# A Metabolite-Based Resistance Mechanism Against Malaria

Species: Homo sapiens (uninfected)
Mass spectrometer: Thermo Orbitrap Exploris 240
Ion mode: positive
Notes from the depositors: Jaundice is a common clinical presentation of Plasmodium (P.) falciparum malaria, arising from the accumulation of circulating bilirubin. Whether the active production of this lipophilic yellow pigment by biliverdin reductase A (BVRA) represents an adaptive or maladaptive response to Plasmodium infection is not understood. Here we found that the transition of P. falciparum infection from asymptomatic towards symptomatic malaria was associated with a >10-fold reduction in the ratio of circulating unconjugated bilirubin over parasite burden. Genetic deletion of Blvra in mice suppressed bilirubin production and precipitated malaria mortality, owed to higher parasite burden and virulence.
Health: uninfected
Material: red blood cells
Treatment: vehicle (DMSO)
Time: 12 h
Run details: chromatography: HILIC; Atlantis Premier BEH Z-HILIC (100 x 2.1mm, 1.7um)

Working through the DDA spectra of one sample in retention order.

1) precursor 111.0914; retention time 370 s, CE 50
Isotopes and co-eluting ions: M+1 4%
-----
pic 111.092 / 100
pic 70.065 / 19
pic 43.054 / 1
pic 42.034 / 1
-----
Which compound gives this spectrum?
Ion formula C6H11N2+; adduct and structure open. Confidence 0.99.
Peaks: 42.034 C2H4N+ (C4H7N lost); 43.054 C3H7+ (C3H4N2 lost); 70.065 C4H8N+ (C2H3N lost); 111.092 C6H11N2+ precursor

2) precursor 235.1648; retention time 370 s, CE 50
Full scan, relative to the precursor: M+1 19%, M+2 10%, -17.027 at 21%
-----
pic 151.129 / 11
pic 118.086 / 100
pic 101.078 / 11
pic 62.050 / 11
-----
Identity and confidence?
Ion formula C10H23N2O4+; adduct and structure open. Confidence 0.92.
Peaks: 118.086 C5H12NO2+

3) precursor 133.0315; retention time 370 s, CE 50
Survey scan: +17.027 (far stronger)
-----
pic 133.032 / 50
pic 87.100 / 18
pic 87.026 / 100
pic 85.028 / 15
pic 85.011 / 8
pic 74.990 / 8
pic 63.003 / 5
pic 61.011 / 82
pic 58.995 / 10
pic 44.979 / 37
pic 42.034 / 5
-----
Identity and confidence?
Ion formula C5H9O2S+; adduct and structure open. Confidence 1.00.
Peaks: 44.979 CHS+ (C4H8O2 lost); 58.995 C2H3S+ (C3H6O2 lost); 61.011 C2H5S+ (C3H4O2 lost); 74.990 C2H3OS+ (C3H6O lost); 85.011 C4H5S+ (CH4O2 lost); 85.028 C4H5O2+ (CH4S lost); 87.026 C4H7S+ (CH2O2 lost); 133.032 C5H9O2S+ precursor
